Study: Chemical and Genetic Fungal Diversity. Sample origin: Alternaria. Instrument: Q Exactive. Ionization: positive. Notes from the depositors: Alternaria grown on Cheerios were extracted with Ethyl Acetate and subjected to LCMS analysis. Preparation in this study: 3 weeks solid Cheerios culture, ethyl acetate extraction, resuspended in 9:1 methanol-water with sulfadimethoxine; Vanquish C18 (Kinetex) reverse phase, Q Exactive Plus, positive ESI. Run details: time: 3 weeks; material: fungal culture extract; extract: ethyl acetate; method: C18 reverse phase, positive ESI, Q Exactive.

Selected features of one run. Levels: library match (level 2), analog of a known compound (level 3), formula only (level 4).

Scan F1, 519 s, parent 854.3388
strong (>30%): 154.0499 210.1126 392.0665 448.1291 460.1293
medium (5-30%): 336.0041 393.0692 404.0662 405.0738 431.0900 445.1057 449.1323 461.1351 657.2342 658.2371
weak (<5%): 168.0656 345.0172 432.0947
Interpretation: Not annotated.

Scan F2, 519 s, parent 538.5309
strong (>30%): 156.1384 [C9H18NO+] 538.5311 [C33H68N3O2+ (precursor)]
medium (5-30%): 87.0441 [C4H7O2+] 366.3733 [C24H48NO+]
weak (<5%): 71.0856 72.0809 99.0805 157.1419 170.1540 [C10H20NO+] 184.1698 [C11H22NO+] 227.2117 233.0415 236.1283 282.2788 341.1729 506.2505 520.5193 521.5052
Interpretation: C33H68N3O2+; most likely C33H67N3O2 as [M+H]+. No structure assigned. Class: Fatty Acyls. Confidence 0.85.

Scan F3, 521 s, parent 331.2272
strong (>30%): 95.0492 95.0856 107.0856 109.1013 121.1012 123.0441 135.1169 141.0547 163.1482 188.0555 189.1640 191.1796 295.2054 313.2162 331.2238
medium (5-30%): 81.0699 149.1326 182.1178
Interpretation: Not annotated.

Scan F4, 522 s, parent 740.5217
strong (>30%): 67.0544 [C5H7+] 81.0699 [C6H9+] 95.0856 [C7H11+] 306.2791 [C20H36NO+] 599.5035 [C39H67O4+]
medium (5-30%): 55.0546 [C4H7+] 69.0700 [C5H9+] 79.0543 [C6H7+] 83.0855 [C6H11+] 93.0699 [C7H9+] 107.0856 [C8H11+] 109.1012 [C8H13+] 121.1012 [C9H13+] 123.1169 [C9H15+] 263.2372 [C18H31O+] 307.2824 337.2737 [C21H37O3+] 600.5069
Interpretation: phosphatidylethanolamine; PE 36:4; C41H74NO8P; [M+H]+. Sum composition; the individual chains are not resolved.

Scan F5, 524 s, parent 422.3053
strong (>30%): 246.1489 [C15H20NO2+] 422.3054 [C28H40NO2+ (precursor)]
medium (5-30%): 69.0700 [C5H9+] 95.0855 [C7H11+] 119.0492 [C8H7O+] 119.0856 [C9H11+] 156.1021 [C8H14NO2+] 168.1020 [C9H14NO2+] 175.1481 [C13H19+] 189.1637 [C14H21+] 203.1068 [C13H15O2+] 206.1175 [C12H16NO2+] 208.1334 [C12H18NO2+] 241.1951 [C18H25+] 272.1647 [C17H22NO2+] 286.1802 [C18H24NO2+] 298.1802 [C19H24NO2+] 300.1957 [C19H26NO2+]
Interpretation: Tentative composition C28H40NO2+. Confidence 0.77.

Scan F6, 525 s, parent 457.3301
strong (>30%): 69.0700 [C5H9+] 81.0699 [C6H9+] 95.0855 [C7H11+] 107.0855 [C8H11+] 109.1012 [C8H13+] 121.1012 [C9H13+] 123.1168 [C9H15+] 135.1169 [C10H15+] 137.1325 [C10H17+] 149.1325 [C11H17+] 163.1481 [C12H19+] 177.0912 [C11H13O2+] 250.1073 397.3097 [C27H41O2+ (loss of C2H4O2)] 411.3253 [C28H43O2+ (loss of CH2O2)] 415.3203 [C27H43O3+ (loss of C2H2O)] 439.3204 [C29H43O3+ (loss of H2O)] 457.3303 [C29H45O4+ (precursor)]
Interpretation: Composition C29H45O4+; not identified further. Class: Prenol lipids. Confidence 1.00.

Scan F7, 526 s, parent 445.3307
strong (>30%): 69.0700 [C5H9+] 83.0856 [C6H11+]
medium (5-30%): 57.0702 [C4H9+] 81.0700 [C6H9+] 85.0649 [C5H9O+] 95.0856 [C7H11+] 107.0855 [C8H11+] 109.1011 [C8H13+] 121.1015 [C9H13+] 125.1326 [C9H17+] 143.0703 [C7H11O3+] 147.1169 [C11H15+] 161.1326 [C12H17+] 285.1853 [C19H25O2+] 303.1955 [C19H27O3+] 390.0708 427.3279 445.3303 [C28H45O4+ (precursor)]
Interpretation: Composition C28H45O4+; not identified further. Confidence 1.00.
Candidates for C28H44O4 [M+H]+, with the chance of each: CC(C)C(C)C=CC(C)C1CCC2C1(C)CCC1C23OOC2(CC(O)CCC12C)C1OC13 (8%); CC(C)C(C)C=CC(C)C1CCC2C1(C)CCC1C23OOC2(C=C3O)CC(O)CCC12C (3%); none of these (89%)

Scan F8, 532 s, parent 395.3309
strong (>30%): 69.0700 [C5H9+] 83.0855 [C6H11+] 395.3303 [C28H43O+ (precursor)]
medium (5-30%): 57.0702 [C4H9+] 81.0700 [C6H9+] 109.1012 [C8H13+] 125.1325 [C9H17+] 199.1483 [C15H19+] 211.1481 [C16H19+] 213.1638 [C16H21+] 251.1795 [C19H23+] 253.1951 [C19H25+] 269.1891 [C19H25O+] 293.2263 [C22H29+] 307.2419 [C23H31+ (loss of C5H12O)] 311.2370 [C22H31O+ (loss of C6H12)] 377.3201 [C28H41+ (loss of H2O)]
weak (<5%): 95.0856 [C7H11+]
Interpretation: Composition C28H43O+; not identified further. Class: Steroids and steroid derivatives. Confidence 1.00.

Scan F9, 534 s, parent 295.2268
strong (>30%): 71.0856 [C5H11+] 81.0700 [C6H9+] 93.0699 [C7H9+] 151.1118 [C10H15O+] 277.2162 [C18H29O2+ (loss of H2O)]
medium (5-30%): 67.0544 [C5H7+] 69.0700 [C5H9+] 83.0856 [C6H11+] 95.0856 [C7H11+] 99.0805 [C6H11O+] 105.0700 [C8H9+] 107.0856 [C8H11+] 109.1013 [C8H13+] 121.1012 [C9H13+] 133.1012 [C10H13+] 135.1170 [C10H15+] 147.1169 [C11H15+] 179.1431 [C12H19O+]
Interpretation: Composition C18H31O3+; not identified further. Class: Fatty Acyls. May be an in-source fragment. Confidence 1.00.

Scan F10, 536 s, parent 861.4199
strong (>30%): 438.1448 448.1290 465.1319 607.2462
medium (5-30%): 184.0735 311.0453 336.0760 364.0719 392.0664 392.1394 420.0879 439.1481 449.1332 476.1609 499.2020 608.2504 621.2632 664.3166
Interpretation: Unassigned.

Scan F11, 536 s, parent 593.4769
strong (>30%): 67.0544 [C5H7+] 81.0700 [C6H9+] 95.0856 [C7H11+] 109.1013 [C8H13+] 123.1169 [C9H15+] 279.2320 [C18H31O2+]
medium (5-30%): 69.0700 [C5H9+] 83.0856 [C6H11+] 93.0699 [C7H9+] 97.1012 [C7H13+] 107.0856 [C8H11+] 121.1013 [C9H13+] 135.1169 [C10H15+] 137.1326 [C10H17+] 194.1177 196.1697 261.2215 [C18H29O+] 280.2358
Interpretation: Composition C36H65O6+; not identified further. Confidence 0.99.

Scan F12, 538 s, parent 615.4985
strong (>30%): 67.0544 [C5H7+] 81.0700 [C6H9+] 93.0700 [C7H9+] 95.0856 [C7H11+] 109.1013 [C8H13+] 121.1013 [C9H13+] 261.2215 [C18H29O+] 335.2580 [C21H35O3+] 337.2739 [C21H37O3+]
medium (5-30%): 69.0700 [C5H9+] 79.0543 [C6H7+] 107.0856 [C8H11+] 123.1169 [C9H15+] 133.1013 [C10H13+] 135.1170 [C10H15+] 147.1170 [C11H15+] 149.1326 [C11H17+] 337.2343
Interpretation: Composition C39H67O5+; not identified further. Confidence 0.98.

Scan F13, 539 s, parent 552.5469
strong (>30%): 170.1540 [C10H20NO+] 552.5469 [C34H70N3O2+ (precursor)]
medium (5-30%): 171.1574 366.3729 [C24H48NO+]
weak (<5%): 72.0809 85.1012 87.0441 95.0856 112.1122 113.0961 [C7H13O+] 169.1702 184.1698 241.2275 337.2741 423.4303 440.4580 534.5361 535.5213
Interpretation: C34H70N3O2+; most likely C34H69N3O2 as [M+H]+. No structure assigned. Class: Fatty Acyls. Confidence 0.81.
Candidates for C34H69N3O2 [M+H]+, with the chance of each: CCCCCCCCCCCCCCCCCCCC(=O)NCCCCNCCCNC(=O)CCCCCC (in silico) (12%); none of these (88%)

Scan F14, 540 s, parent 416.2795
strong (>30%): 58.0654 [C3H8N+] 119.0856 [C9H11+] 134.0965 [C9H12N+] 143.0815 200.0919 [C9H14NO4+] 312.1707 398.2692 [C25H36NO3+ (loss of H2O)]
medium (5-30%): 115.0866 156.1020 [C8H14NO2+] 161.1325 [C12H17+] 168.1019 [C9H14NO2+] 171.1492 199.1450 214.1076 [C10H16NO4+] 238.1553 271.2058 [C19H27O+] 304.1654 380.2586 [C25H34NO2+ (loss of 2 H2O)]
Interpretation: C25H38NO4+; most likely C25H37NO4 as [M+H]+. No structure assigned. Confidence 0.98.
Candidates for C25H37NO4 [M+H]+, with the chance of each: CC1CC(C)C2C(C=CC(C3(C)OC3C)C2C(=O)C2=C(O)C(C(C)C)N(C)C2=O)C1 (27%); none of these (73%)

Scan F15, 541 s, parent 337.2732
strong (>30%): 67.0544 [C5H7+] 69.0700 [C5H9+] 81.0699 [C6H9+] 95.0856 [C7H11+] 141.9834 231.9549 337.2725 [C21H37O3+ (precursor)]
medium (5-30%): 55.0546 [C4H7+] 83.0855 [C6H11+] 93.0700 [C7H9+] 97.1013 [C7H13+] 109.1012 [C8H13+] 123.1169 [C9H15+] 229.9595 240.9920 297.0540 314.0714 315.0650
Interpretation: Composition C21H37O3+; not identified further. May be an in-source fragment. Confidence 1.00.

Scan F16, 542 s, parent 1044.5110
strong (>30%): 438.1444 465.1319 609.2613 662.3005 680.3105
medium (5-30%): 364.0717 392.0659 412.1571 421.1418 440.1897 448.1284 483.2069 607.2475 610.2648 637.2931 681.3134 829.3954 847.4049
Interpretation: Unknown.

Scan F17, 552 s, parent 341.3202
strong (>30%): 69.0700 [C5H9+] 81.0700 [C6H9+] 95.0856 [C7H11+] 107.0856 [C8H11+] 109.1013 [C8H13+] 121.1012 [C9H13+] 123.1169 [C9H15+] 135.1169 [C10H15+] 149.1326 [C11H17+] 163.1482 [C12H19+] 177.1638 [C13H21+] 217.1951 [C16H25+] 341.3199 [C25H41+ (precursor)]
medium (5-30%): 83.0856 [C6H11+] 137.1326 [C10H17+] 191.1795 [C14H23+] 203.1795 [C15H23+] 231.2108 [C17H27+]
Interpretation: Composition C25H41+; not identified further. Confidence 1.00.

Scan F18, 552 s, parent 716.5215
strong (>30%): 95.0856 [C7H11+] 119.0856 [C9H11+] 306.2791 [C20H36NO+] 575.5031 [C37H67O4+]
medium (5-30%): 57.0702 [C4H9+] 67.0544 [C5H7+] 69.0700 [C5H9+] 71.0856 [C5H11+] 81.0699 [C6H9+] 83.0856 [C6H11+] 85.1012 [C6H13+] 97.1012 [C7H13+] 109.1012 [C8H13+] 123.1168 [C9H15+] 282.2792 [C18H36NO+] 307.2824 313.2737 [C19H37O3+] 576.5065
Interpretation: [M+H]+ of PE 34:2, C39H74NO8P (rule-based lipid annotation). Sum composition; the individual chains are not resolved.

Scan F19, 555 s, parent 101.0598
strong (>30%): 55.0546 [C4H7+ (loss of CH2O2)] 101.0598 [C5H9O2+ (precursor)]
medium (5-30%): 57.0702 59.0495 [C3H7O+ (loss of C2H2O)] 59.0607 60.0447 83.0492 [C5H7O+ (loss of H2O)] 83.0855
weak (<5%): 53.0390 [C4H5+ (loss of CH4O2)] 56.0498 56.0579 58.0290 58.0655 69.0337 82.0651 84.0809 85.0285
Interpretation: Level 2: 5-valerolactone | C5H8O2 | [M+H]+ | O=C1CCCCO1 Stereochemistry is not determined. Belongs to Organoheterocyclic compounds > Lactones.

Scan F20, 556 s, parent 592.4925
strong (>30%): 67.0544 [C5H7+] 81.0700 [C6H9+] 95.0855 [C7H11+] 109.1013 [C8H13+] 123.1168 [C9H15+] 279.2319 [C18H31O2+] 308.2944 [C20H38NO+] 309.2984 315.1931
medium (5-30%): 62.0603 69.0701 [C5H9+] 83.0856 [C6H11+] 93.0699 [C7H9+] 107.0857 [C8H11+] 121.1012 [C9H13+] 135.1167 [C10H15+] 137.1327 [C10H17+] 261.2216 [C18H29O+]
Interpretation: Composition C36H66NO5+; not identified further. Confidence 0.96.
